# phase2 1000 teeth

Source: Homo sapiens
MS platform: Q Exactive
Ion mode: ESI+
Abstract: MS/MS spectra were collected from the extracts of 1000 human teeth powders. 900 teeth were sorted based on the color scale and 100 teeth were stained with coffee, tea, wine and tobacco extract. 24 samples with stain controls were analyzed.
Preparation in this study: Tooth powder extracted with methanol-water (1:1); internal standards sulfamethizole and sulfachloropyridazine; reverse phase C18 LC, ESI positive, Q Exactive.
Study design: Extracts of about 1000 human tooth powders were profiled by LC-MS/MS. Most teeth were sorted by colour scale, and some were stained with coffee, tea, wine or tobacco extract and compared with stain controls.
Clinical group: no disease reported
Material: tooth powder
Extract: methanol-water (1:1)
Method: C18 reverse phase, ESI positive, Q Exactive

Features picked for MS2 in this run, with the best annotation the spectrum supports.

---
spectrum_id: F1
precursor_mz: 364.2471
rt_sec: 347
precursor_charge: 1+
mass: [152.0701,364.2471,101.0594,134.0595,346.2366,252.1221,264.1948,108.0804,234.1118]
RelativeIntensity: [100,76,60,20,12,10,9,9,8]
Ion C21H34NO4+, likely [M+H]+ of C21H33NO4; structure open.
Fragment ions: m/z 364.2471 C21H34NO4+ (precursor); m/z 346.2366 C21H32NO3+ (loss of H2O); m/z 264.1948 C16H26NO2+ (loss of C5H8O2); m/z 252.1221 C13H18NO4+ (loss of C8H16); m/z 234.1118 C13H16NO3+ (loss of C8H18O); m/z 152.0701 C8H10NO2+; m/z 134.0595 C8H8NO+; m/z 108.0804 C7H10N+; m/z 101.0594 C5H9O2+

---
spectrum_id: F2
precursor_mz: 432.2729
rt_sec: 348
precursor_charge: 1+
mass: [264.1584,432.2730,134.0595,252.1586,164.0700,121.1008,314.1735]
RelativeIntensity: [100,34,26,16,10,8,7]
The ion is C25H38NO5+.
Fragment ions: m/z 432.2730 C25H38NO5+ (precursor); m/z 314.1735 C19H24NO3+ (loss of C6H14O2); m/z 264.1584 C15H22NO3+ (loss of C10H16O2); m/z 252.1586 C14H22NO3+ (loss of C11H16O2); m/z 164.0700 C9H10NO2+; m/z 134.0595 C8H8NO+; m/z 121.1008 C9H13+

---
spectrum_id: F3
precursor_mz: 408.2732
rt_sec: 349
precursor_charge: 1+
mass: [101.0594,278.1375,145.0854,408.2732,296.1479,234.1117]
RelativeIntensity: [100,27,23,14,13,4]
The ion is C23H38NO5+.
Fragment ions: m/z 408.2732 C23H38NO5+ (precursor); m/z 296.1479 C15H22NO5+ (loss of C8H16); m/z 278.1375 C15H20NO4+ (loss of C8H18O); m/z 145.0854 C7H13O3+; m/z 101.0594 C5H9O2+

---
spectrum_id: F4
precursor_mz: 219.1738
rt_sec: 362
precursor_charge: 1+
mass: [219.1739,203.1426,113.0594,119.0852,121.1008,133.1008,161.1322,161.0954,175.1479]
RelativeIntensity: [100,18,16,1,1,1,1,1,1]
The ion is C15H23O+.
Structure candidates for C15H24O2 [M+H-H2O]+, most likely first: 3,5-Di-tert-butyl-4-hydroxybenzyl alcohol, CC(C)(C)c1cc(CO)cc(C(C)(C)C)c1O (0.30); none of these (0.70)
Fragment ions: m/z 219.1739 C15H23O+ (precursor); m/z 203.1426 C14H19O+ (loss of CH4); m/z 161.1322 C12H17+ (loss of C3H6O); m/z 133.1008 C10H13+ (loss of C5H10O); m/z 121.1008 C9H13+ (loss of C6H10O); m/z 119.0852 C9H11+ (loss of C6H12O)

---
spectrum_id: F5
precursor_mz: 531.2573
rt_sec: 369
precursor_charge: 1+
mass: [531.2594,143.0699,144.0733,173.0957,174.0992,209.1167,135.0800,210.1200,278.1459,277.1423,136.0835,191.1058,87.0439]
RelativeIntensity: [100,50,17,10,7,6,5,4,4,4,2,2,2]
The ion is C29H39O9+.
Fragment ions: m/z 531.2594 C29H39O9+ (precursor); m/z 277.1423 C16H21O4+; m/z 209.1167 C12H17O3+; m/z 173.0957 C12H13O+; m/z 143.0699 C7H11O3+; m/z 135.0800 C9H11O+

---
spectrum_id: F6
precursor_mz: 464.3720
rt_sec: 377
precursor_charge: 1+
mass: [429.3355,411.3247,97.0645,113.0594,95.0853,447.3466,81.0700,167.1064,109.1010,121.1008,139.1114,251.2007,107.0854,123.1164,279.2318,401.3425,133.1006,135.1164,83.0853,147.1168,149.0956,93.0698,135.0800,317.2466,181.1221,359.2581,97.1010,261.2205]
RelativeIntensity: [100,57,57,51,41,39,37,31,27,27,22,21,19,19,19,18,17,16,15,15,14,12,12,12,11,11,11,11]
The ion is C28H50NO4+.
Fragment ions: m/z 447.3466 C28H47O4+ (loss of NH3); m/z 429.3355 C28H45O3+ (loss of H2O + NH3); m/z 411.3247 C28H43O2+ (loss of 2 H2O + NH3); m/z 317.2466 C21H33O2+ (loss of C7H17NO2); m/z 279.2318 C18H31O2+ (loss of C10H19NO2); m/z 261.2205 C18H29O+; m/z 251.2007 C16H27O2+; m/z 181.1221 C11H17O2+; m/z 167.1064 C10H15O2+; m/z 149.0956 C10H13O+; m/z 147.1168 C11H15+; m/z 139.1114 C9H15O+; m/z 135.1164 C10H15+; m/z 135.0800 C9H11O+; m/z 133.1006 C10H13+; m/z 123.1164 C9H15+; m/z 121.1008 C9H13+; m/z 113.0594 C6H9O2+; m/z 109.1010 C8H13+; m/z 107.0854 C8H11+; m/z 97.1010 C7H13+; m/z 97.0645 C6H9O+; m/z 95.0853 C7H11+; m/z 93.0698 C7H9+; m/z 83.0853 C6H11+; m/z 81.0700 C6H9+

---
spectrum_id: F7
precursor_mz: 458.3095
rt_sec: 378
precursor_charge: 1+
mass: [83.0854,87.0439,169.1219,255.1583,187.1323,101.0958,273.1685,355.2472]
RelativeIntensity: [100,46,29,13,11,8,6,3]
Ion C24H44NO7+, likely [M+NH4]+ of C24H40O7; structure open.
Fragment ions: m/z 273.1685 C14H25O5+ (loss of C10H19NO2); m/z 255.1583 C14H23O4+; m/z 187.1323 C10H19O3+; m/z 169.1219 C10H17O2+; m/z 101.0958 C6H13O+; m/z 87.0439 C4H7O2+; m/z 83.0854 C6H11+

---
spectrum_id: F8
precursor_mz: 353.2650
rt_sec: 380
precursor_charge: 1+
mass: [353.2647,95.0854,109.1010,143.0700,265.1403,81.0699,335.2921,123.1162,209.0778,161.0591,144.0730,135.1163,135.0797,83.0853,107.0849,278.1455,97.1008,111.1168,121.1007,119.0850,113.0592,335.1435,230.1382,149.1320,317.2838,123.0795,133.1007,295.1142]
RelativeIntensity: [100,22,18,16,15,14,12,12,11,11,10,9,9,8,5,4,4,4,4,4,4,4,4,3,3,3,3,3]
The ion is C19H38NaO4+.
Fragment ions: m/z 353.2647 C19H38NaO4+ (precursor); m/z 149.1320 C11H17+; m/z 143.0700 C7H11O3+; m/z 135.1163 C10H15+; m/z 135.0797 C9H11O+; m/z 133.1007 C10H13+; m/z 123.1162 C9H15+; m/z 123.0795 C8H11O+; m/z 121.1007 C9H13+; m/z 119.0850 C9H11+; m/z 113.0592 C6H9O2+; m/z 111.1168 C8H15+; m/z 109.1010 C8H13+; m/z 107.0849 C8H11+; m/z 97.1008 C7H13+; m/z 95.0854 C7H11+; m/z 83.0853 C6H11+; m/z 81.0699 C6H9+

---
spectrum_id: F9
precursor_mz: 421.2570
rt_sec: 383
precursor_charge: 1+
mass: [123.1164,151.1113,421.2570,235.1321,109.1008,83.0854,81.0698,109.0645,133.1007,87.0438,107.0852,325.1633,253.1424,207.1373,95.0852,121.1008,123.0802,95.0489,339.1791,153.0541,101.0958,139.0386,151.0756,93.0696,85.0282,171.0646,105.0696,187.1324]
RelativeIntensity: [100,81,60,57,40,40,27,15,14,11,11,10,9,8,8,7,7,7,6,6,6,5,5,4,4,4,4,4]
The ion is C24H37O6+.
Fragment ions: m/z 421.2570 C24H37O6+ (precursor); m/z 339.1791 C18H27O6+ (loss of C6H10); m/z 325.1633 C17H25O6+ (loss of C7H12); m/z 253.1424 C14H21O4+ (loss of C10H16O2); m/z 235.1321 C14H19O3+ (loss of C10H18O3); m/z 207.1373 C13H19O2+; m/z 153.0541 C8H9O3+; m/z 151.1113 C10H15O+; m/z 151.0756 C9H11O2+; m/z 139.0386 C7H7O3+; m/z 133.1007 C10H13+; m/z 123.1164 C9H15+; m/z 123.0802 C8H11O+; m/z 121.1008 C9H13+; m/z 109.1008 C8H13+; m/z 109.0645 C7H9O+; m/z 107.0852 C8H11+; m/z 101.0958 C6H13O+; m/z 95.0852 C7H11+; m/z 95.0489 C6H7O+; m/z 93.0696 C7H9+; m/z 87.0438 C4H7O2+; m/z 83.0854 C6H11+; m/z 81.0698 C6H9+

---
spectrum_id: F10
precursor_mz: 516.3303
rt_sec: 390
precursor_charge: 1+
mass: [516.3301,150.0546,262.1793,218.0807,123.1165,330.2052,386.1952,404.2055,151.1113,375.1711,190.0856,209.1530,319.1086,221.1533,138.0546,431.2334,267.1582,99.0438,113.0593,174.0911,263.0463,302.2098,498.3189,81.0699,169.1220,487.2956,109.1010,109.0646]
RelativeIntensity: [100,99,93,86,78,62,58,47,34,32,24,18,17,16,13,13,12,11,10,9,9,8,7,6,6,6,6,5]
Ion formula probably C30H46NO6+.
Fragment ions: m/z 516.3301 C30H46NO6+ (precursor); m/z 498.3189 C30H44NO5+ (loss of H2O); m/z 404.2055 C22H30NO6+ (loss of C8H16); m/z 386.1952 C22H28NO5+ (loss of C8H18O); m/z 330.2052 C20H28NO3+ (loss of C10H18O3); m/z 302.2098 C19H28NO2+; m/z 267.1582 C15H23O4+; m/z 262.1793 C16H24NO2+; m/z 221.1533 C14H21O2+; m/z 218.0807 C12H12NO3+; m/z 209.1530 C13H21O2+; m/z 190.0856 C11H12NO2+; m/z 174.0911 C11H12NO+; m/z 169.1220 C10H17O2+; m/z 151.1113 C10H15O+; m/z 150.0546 C8H8NO2+; m/z 138.0546 C7H8NO2+; m/z 123.1165 C9H15+; m/z 113.0593 C6H9O2+; m/z 109.1010 C8H13+; m/z 109.0646 C7H9O+; m/z 99.0438 C5H7O2+; m/z 81.0699 C6H9+

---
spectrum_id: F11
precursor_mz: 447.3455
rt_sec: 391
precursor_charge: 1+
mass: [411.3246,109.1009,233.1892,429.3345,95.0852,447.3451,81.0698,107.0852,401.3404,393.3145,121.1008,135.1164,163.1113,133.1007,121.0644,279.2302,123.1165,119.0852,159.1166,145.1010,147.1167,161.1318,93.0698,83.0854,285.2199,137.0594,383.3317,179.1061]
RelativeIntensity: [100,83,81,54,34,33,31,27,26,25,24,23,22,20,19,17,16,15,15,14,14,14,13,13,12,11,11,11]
The ion is C28H47O4+.
Fragment ions: m/z 447.3451 C28H47O4+ (precursor); m/z 429.3345 C28H45O3+ (loss of H2O); m/z 411.3246 C28H43O2+ (loss of 2 H2O); m/z 401.3404 C27H45O2+ (loss of CH2O2); m/z 393.3145 C28H41O+ (loss of 3 H2O); m/z 285.2199 C20H29O+ (loss of C8H18O3); m/z 279.2302 C18H31O2+ (loss of C10H16O2); m/z 233.1892 C16H25O+; m/z 179.1061 C11H15O2+; m/z 163.1113 C11H15O+; m/z 161.1318 C12H17+; m/z 159.1166 C12H15+; m/z 147.1167 C11H15+; m/z 145.1010 C11H13+; m/z 137.0594 C8H9O2+; m/z 135.1164 C10H15+; m/z 133.1007 C10H13+; m/z 123.1165 C9H15+; m/z 121.1008 C9H13+; m/z 121.0644 C8H9O+; m/z 119.0852 C9H11+; m/z 109.1009 C8H13+; m/z 107.0852 C8H11+; m/z 95.0852 C7H11+; m/z 93.0698 C7H9+; m/z 83.0854 C6H11+; m/z 81.0698 C6H9+

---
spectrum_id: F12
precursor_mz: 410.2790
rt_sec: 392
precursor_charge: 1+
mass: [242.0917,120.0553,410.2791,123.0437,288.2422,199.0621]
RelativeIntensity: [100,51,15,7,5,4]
Ion C25H36N3O2+, likely [M+H]+ of C25H35N3O2; structure open.
Fragment ions: m/z 410.2791 C25H36N3O2+ (precursor); m/z 288.2422 C18H30N3+ (loss of C7H6O2); m/z 242.0917 C13H12N3O2+ (loss of C12H24); m/z 123.0437 C7H7O2+; m/z 120.0553 C6H6N3+

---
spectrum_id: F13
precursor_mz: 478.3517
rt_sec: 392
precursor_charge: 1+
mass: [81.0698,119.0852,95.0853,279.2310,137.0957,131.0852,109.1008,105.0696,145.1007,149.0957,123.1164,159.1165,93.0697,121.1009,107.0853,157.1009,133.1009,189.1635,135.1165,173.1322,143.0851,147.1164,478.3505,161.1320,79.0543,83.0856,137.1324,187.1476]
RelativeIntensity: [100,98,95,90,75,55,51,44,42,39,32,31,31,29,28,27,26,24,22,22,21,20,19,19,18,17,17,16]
The ion is C28H48NO5+.
Fragment ions: m/z 478.3505 C28H48NO5+ (precursor); m/z 279.2310 C18H31O2+ (loss of C10H17NO3); m/z 189.1635 C14H21+; m/z 187.1476 C14H19+; m/z 173.1322 C13H17+; m/z 161.1320 C12H17+; m/z 159.1165 C12H15+; m/z 157.1009 C12H13+; m/z 149.0957 C10H13O+; m/z 147.1164 C11H15+; m/z 145.1007 C11H13+; m/z 143.0851 C11H11+; m/z 137.1324 C10H17+; m/z 137.0957 C9H13O+; m/z 135.1165 C10H15+; m/z 133.1009 C10H13+; m/z 131.0852 C10H11+; m/z 123.1164 C9H15+; m/z 121.1009 C9H13+; m/z 119.0852 C9H11+; m/z 109.1008 C8H13+; m/z 107.0853 C8H11+; m/z 105.0696 C8H9+; m/z 95.0853 C7H11+; m/z 93.0697 C7H9+; m/z 83.0856 C6H11+; m/z 81.0698 C6H9+; m/z 79.0543 C6H7+

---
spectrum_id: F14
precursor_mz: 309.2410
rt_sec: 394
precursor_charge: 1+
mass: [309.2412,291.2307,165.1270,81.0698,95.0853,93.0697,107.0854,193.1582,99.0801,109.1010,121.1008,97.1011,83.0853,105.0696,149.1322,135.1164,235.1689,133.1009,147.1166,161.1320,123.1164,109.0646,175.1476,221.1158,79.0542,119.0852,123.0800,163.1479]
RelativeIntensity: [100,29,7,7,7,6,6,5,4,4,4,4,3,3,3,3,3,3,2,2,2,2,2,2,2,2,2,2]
Ion C19H33O3+, likely [M+H]+ of C19H32O3; structure open.
Structure candidates for C19H32O3 [M+H]+, most likely first: CCCCCc1cc(C)c(CCCCCCCCC(=O)O)o1 (0.30); 8-(3,4-dimethyl-5-pentylfuran-2-yl)octanoic acid, CCCCCc1oc(CCCCCCCC(=O)O)c(C)c1C (0.03); none of these (0.67)
Fragment ions: m/z 309.2412 C19H33O3+ (precursor); m/z 291.2307 C19H31O2+ (loss of H2O); m/z 235.1689 C15H23O2+ (loss of C4H10O); m/z 193.1582 C13H21O+ (loss of C6H12O2); m/z 175.1476 C13H19+ (loss of C6H14O3); m/z 165.1270 C11H17O+ (loss of C8H16O2); m/z 163.1479 C12H19+ (loss of C7H14O3); m/z 161.1320 C12H17+ (loss of C7H16O3); m/z 149.1322 C11H17+ (loss of C8H16O3); m/z 147.1166 C11H15+ (loss of C8H18O3); m/z 135.1164 C10H15+ (loss of C9H18O3); m/z 133.1009 C10H13+ (loss of C9H20O3); m/z 123.1164 C9H15+ (loss of C10H18O3); m/z 123.0800 C8H11O+ (loss of C11H22O2); m/z 121.1008 C9H13+ (loss of C10H20O3); m/z 119.0852 C9H11+ (loss of C10H22O3); m/z 109.1010 C8H13+; m/z 109.0646 C7H9O+; m/z 107.0854 C8H11+; m/z 105.0696 C8H9+; m/z 99.0801 C6H11O+; m/z 97.1011 C7H13+; m/z 95.0853 C7H11+; m/z 93.0697 C7H9+; m/z 83.0853 C6H11+; m/z 81.0698 C6H9+; m/z 79.0542 C6H7+

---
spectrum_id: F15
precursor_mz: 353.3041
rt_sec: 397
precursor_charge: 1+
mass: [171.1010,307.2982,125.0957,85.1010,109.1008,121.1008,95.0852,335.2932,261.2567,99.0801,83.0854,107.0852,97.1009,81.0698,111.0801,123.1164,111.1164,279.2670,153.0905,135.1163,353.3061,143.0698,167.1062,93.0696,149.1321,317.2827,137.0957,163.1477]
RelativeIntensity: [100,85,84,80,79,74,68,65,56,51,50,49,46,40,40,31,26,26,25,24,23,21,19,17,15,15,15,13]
The ion is C22H41O3+.
Fragment ions: m/z 353.3061 C22H41O3+ (precursor); m/z 335.2932 C22H39O2+ (loss of H2O); m/z 317.2827 C22H37O+ (loss of 2 H2O); m/z 307.2982 C21H39O+ (loss of CH2O2); m/z 279.2670 C19H35O+ (loss of C3H6O2); m/z 261.2567 C19H33+ (loss of C3H8O3); m/z 171.1010 C9H15O3+ (loss of C13H26); m/z 167.1062 C10H15O2+ (loss of C12H26O); m/z 163.1477 C12H19+ (loss of C10H22O3); m/z 153.0905 C9H13O2+; m/z 149.1321 C11H17+; m/z 143.0698 C7H11O3+; m/z 137.0957 C9H13O+; m/z 135.1163 C10H15+; m/z 125.0957 C8H13O+; m/z 123.1164 C9H15+; m/z 121.1008 C9H13+; m/z 111.1164 C8H15+; m/z 111.0801 C7H11O+; m/z 109.1008 C8H13+; m/z 107.0852 C8H11+; m/z 99.0801 C6H11O+; m/z 97.1009 C7H13+; m/z 95.0852 C7H11+; m/z 93.0696 C7H9+; m/z 85.1010 C6H13+; m/z 83.0854 C6H11+; m/z 81.0698 C6H9+

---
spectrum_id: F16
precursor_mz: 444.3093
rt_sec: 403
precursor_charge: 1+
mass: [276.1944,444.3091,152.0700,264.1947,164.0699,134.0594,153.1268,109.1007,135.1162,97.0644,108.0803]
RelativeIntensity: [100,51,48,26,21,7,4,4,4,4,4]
The ion is C27H42NO4+.
Fragment ions: m/z 444.3091 C27H42NO4+ (precursor); m/z 276.1944 C17H26NO2+ (loss of C10H16O2); m/z 264.1947 C16H26NO2+ (loss of C11H16O2); m/z 164.0699 C9H10NO2+; m/z 152.0700 C8H10NO2+; m/z 134.0594 C8H8NO+

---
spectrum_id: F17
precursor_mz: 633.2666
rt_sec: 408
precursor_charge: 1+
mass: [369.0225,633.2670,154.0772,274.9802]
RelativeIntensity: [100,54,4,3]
Not annotated.

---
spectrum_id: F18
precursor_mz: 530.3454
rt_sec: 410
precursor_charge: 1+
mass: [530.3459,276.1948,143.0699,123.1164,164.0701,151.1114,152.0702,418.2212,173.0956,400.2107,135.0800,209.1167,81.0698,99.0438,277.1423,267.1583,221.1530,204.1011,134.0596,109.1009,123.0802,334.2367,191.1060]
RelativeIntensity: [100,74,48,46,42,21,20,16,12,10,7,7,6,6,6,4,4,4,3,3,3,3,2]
The ion is C31H48NO6+.
Fragment ions: m/z 530.3459 C31H48NO6+ (precursor); m/z 418.2212 C23H32NO6+ (loss of C8H16); m/z 400.2107 C23H30NO5+ (loss of C8H18O); m/z 277.1423 C16H21O4+; m/z 276.1948 C17H26NO2+; m/z 267.1583 C15H23O4+; m/z 221.1530 C14H21O2+; m/z 209.1167 C12H17O3+; m/z 204.1011 C12H14NO2+; m/z 173.0956 C12H13O+; m/z 164.0701 C9H10NO2+; m/z 152.0702 C8H10NO2+; m/z 151.1114 C10H15O+; m/z 143.0699 C7H11O3+; m/z 135.0800 C9H11O+; m/z 134.0596 C8H8NO+; m/z 123.1164 C9H15+; m/z 109.1009 C8H13+; m/z 99.0438 C5H7O2+; m/z 81.0698 C6H9+

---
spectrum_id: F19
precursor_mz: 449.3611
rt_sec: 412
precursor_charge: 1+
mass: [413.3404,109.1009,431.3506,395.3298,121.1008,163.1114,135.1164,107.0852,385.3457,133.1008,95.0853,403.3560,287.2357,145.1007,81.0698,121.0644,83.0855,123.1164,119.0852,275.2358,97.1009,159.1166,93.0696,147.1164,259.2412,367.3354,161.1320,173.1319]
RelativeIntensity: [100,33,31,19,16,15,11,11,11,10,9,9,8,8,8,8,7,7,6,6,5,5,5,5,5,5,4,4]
The ion is C28H49O4+.
Fragment ions: m/z 431.3506 C28H47O3+ (loss of H2O); m/z 413.3404 C28H45O2+ (loss of 2 H2O); m/z 403.3560 C27H47O2+ (loss of CH2O2); m/z 395.3298 C28H43O+ (loss of 3 H2O); m/z 385.3457 C27H45O+ (loss of CH2O2 + H2O); m/z 367.3354 C27H43+ (loss of CH6O4); m/z 287.2357 C20H31O+ (loss of C8H18O3); m/z 275.2358 C19H31O+ (loss of C9H18O3); m/z 259.2412 C19H31+ (loss of C9H18O4); m/z 173.1319 C13H17+; m/z 163.1114 C11H15O+; m/z 161.1320 C12H17+; m/z 159.1166 C12H15+; m/z 147.1164 C11H15+; m/z 145.1007 C11H13+; m/z 135.1164 C10H15+; m/z 133.1008 C10H13+; m/z 123.1164 C9H15+; m/z 121.1008 C9H13+; m/z 121.0644 C8H9O+; m/z 119.0852 C9H11+; m/z 109.1009 C8H13+; m/z 107.0852 C8H11+; m/z 97.1009 C7H13+; m/z 95.0853 C7H11+; m/z 93.0696 C7H9+; m/z 83.0855 C6H11+; m/z 81.0698 C6H9+

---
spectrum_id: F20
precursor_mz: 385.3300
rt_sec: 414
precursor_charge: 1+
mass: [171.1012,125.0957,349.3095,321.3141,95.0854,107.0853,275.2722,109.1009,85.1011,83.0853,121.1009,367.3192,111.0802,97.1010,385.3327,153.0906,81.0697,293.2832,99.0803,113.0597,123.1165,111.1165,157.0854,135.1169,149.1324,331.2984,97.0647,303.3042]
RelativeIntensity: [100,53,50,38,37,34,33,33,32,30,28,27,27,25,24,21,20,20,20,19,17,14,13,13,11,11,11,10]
Ion C23H45O4+, likely [M+H]+ of C23H44O4; structure open.
Fragment ions: m/z 385.3327 C23H45O4+ (precursor); m/z 367.3192 C23H43O3+ (loss of H2O); m/z 349.3095 C23H41O2+ (loss of 2 H2O); m/z 331.2984 C23H39O+ (loss of 3 H2O); m/z 321.3141 C22H41O+ (loss of CH2O2 + H2O); m/z 303.3042 C22H39+ (loss of CH6O4); m/z 293.2832 C20H37O+ (loss of C3H8O3); m/z 275.2722 C20H35+ (loss of C3H10O4); m/z 171.1012 C9H15O3+; m/z 157.0854 C8H13O3+; m/z 153.0906 C9H13O2+; m/z 149.1324 C11H17+; m/z 135.1169 C10H15+; m/z 125.0957 C8H13O+; m/z 123.1165 C9H15+; m/z 121.1009 C9H13+; m/z 113.0597 C6H9O2+; m/z 111.1165 C8H15+; m/z 111.0802 C7H11O+; m/z 109.1009 C8H13+; m/z 107.0853 C8H11+; m/z 99.0803 C6H11O+; m/z 97.1010 C7H13+; m/z 97.0647 C6H9O+; m/z 95.0854 C7H11+; m/z 85.1011 C6H13+; m/z 83.0853 C6H11+; m/z 81.0697 C6H9+

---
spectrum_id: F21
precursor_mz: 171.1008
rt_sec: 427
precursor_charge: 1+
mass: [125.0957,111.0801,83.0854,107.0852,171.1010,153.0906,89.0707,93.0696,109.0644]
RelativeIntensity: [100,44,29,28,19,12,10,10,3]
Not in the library, but it fragments like 3-phenyllactic acid (O=C(O)C(O)Cc1ccccc1) offset by +4.0313 = +H4. Formula C9H14O3, [M+H]+. Probably four more hydrogens; the site is not known. The link is tentative.
Fragment ions: m/z 171.1010 C9H15O3+ (precursor); m/z 153.0906 C9H13O2+ (loss of H2O); m/z 125.0957 C8H13O+ (loss of CH2O2); m/z 111.0801 C7H11O+ (loss of C2H4O2); m/z 107.0852 C8H11+ (loss of CH2O2 + H2O); m/z 93.0696 C7H9+ (loss of C2H6O3); m/z 83.0854 C6H11+ (loss of C3H4O3)

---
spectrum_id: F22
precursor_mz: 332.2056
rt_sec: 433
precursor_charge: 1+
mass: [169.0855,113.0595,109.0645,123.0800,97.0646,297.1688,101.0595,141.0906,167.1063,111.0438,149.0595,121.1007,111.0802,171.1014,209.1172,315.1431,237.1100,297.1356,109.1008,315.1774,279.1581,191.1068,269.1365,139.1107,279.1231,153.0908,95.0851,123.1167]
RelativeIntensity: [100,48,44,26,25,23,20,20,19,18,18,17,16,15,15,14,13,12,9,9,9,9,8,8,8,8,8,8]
Ion C16H30NO6+, likely [M+NH4]+ of C16H26O6; structure open.
Fragment ions: m/z 297.1688 C16H25O5+ (loss of H2O + NH3); m/z 279.1581 C16H23O4+ (loss of 2 H2O + NH3); m/z 269.1365 C14H21O5+ (loss of C2H9NO); m/z 171.1014 C9H15O3+ (loss of C7H15NO3); m/z 169.0855 C9H13O3+ (loss of C7H17NO3); m/z 167.1063 C10H15O2+ (loss of C6H15NO4); m/z 153.0908 C9H13O2+ (loss of C7H17NO4); m/z 149.0595 C9H9O2+ (loss of C7H21NO4); m/z 141.0906 C8H13O2+ (loss of C8H17NO4); m/z 139.1107 C9H15O+ (loss of C7H15NO5); m/z 123.1167 C9H15+; m/z 123.0800 C8H11O+; m/z 121.1007 C9H13+; m/z 113.0595 C6H9O2+; m/z 111.0802 C7H11O+; m/z 111.0438 C6H7O2+; m/z 109.1008 C8H13+; m/z 109.0645 C7H9O+; m/z 101.0595 C5H9O2+; m/z 97.0646 C6H9O+; m/z 95.0851 C7H11+

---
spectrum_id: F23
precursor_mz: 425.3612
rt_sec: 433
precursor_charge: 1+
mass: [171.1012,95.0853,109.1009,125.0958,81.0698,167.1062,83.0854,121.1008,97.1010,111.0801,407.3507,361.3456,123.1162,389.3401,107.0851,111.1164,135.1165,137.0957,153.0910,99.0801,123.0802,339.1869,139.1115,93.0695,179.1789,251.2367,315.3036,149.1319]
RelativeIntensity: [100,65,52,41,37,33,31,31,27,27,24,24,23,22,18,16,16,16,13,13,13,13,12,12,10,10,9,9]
The ion is C26H49O4+.
Fragment ions: m/z 407.3507 C26H47O3+ (loss of H2O); m/z 389.3401 C26H45O2+ (loss of 2 H2O); m/z 361.3456 C25H45O+ (loss of CH2O2 + H2O); m/z 315.3036 C23H39+ (loss of C3H10O4); m/z 251.2367 C17H31O+ (loss of C9H18O3); m/z 179.1789 C13H23+; m/z 171.1012 C9H15O3+; m/z 167.1062 C10H15O2+; m/z 153.0910 C9H13O2+; m/z 149.1319 C11H17+; m/z 139.1115 C9H15O+; m/z 137.0957 C9H13O+; m/z 135.1165 C10H15+; m/z 125.0958 C8H13O+; m/z 123.1162 C9H15+; m/z 123.0802 C8H11O+; m/z 121.1008 C9H13+; m/z 111.1164 C8H15+; m/z 111.0801 C7H11O+; m/z 109.1009 C8H13+; m/z 107.0851 C8H11+; m/z 99.0801 C6H11O+; m/z 97.1010 C7H13+; m/z 95.0853 C7H11+; m/z 93.0695 C7H9+; m/z 83.0854 C6H11+; m/z 81.0698 C6H9+

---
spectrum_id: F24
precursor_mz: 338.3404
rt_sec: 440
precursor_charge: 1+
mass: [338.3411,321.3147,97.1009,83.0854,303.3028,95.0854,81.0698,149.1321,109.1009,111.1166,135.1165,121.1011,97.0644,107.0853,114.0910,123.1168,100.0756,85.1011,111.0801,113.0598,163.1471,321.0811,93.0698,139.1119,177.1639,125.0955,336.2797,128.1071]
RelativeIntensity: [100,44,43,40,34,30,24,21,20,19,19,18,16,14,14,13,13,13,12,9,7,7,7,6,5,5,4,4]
Lipid FA 22:1 amide (C22H43NO, [M+H]+); chains and positions are not fixed.
Fragment ions: m/z 338.3411 C22H44NO+ (precursor); m/z 321.3147 C22H41O+ (loss of NH3); m/z 303.3028 C22H39+ (loss of H2O + NH3); m/z 177.1639 C13H21+ (loss of C9H23NO); m/z 163.1471 C12H19+ (loss of C10H25NO); m/z 149.1321 C11H17+ (loss of C11H27NO); m/z 139.1119 C9H15O+ (loss of C13H29N); m/z 135.1165 C10H15+; m/z 128.1071 C7H14NO+; m/z 125.0955 C8H13O+; m/z 123.1168 C9H15+; m/z 121.1011 C9H13+; m/z 114.0910 C6H12NO+; m/z 111.1166 C8H15+; m/z 111.0801 C7H11O+; m/z 109.1009 C8H13+; m/z 107.0853 C8H11+; m/z 100.0756 C5H10NO+; m/z 97.1009 C7H13+; m/z 97.0644 C6H9O+; m/z 95.0854 C7H11+; m/z 93.0698 C7H9+; m/z 85.1011 C6H13+; m/z 83.0854 C6H11+; m/z 81.0698 C6H9+

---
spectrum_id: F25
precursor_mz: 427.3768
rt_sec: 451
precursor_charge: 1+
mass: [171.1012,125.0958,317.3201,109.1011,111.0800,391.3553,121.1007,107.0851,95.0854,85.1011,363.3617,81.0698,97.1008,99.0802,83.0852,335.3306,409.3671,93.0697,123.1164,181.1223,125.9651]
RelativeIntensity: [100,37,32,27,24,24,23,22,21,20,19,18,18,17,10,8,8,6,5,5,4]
Ion C26H51O4+, likely [M+H]+ of C26H50O4; structure open.
Fragment ions: m/z 409.3671 C26H49O3+ (loss of H2O); m/z 391.3553 C26H47O2+ (loss of 2 H2O); m/z 363.3617 C25H47O+ (loss of CH2O2 + H2O); m/z 335.3306 C23H43O+ (loss of C3H8O3); m/z 317.3201 C23H41+ (loss of C3H10O4); m/z 181.1223 C11H17O2+; m/z 171.1012 C9H15O3+; m/z 125.0958 C8H13O+; m/z 123.1164 C9H15+; m/z 121.1007 C9H13+; m/z 111.0800 C7H11O+; m/z 109.1011 C8H13+; m/z 107.0851 C8H11+; m/z 99.0802 C6H11O+; m/z 97.1008 C7H13+; m/z 95.0854 C7H11+; m/z 93.0697 C7H9+; m/z 85.1011 C6H13+; m/z 83.0852 C6H11+; m/z 81.0698 C6H9+
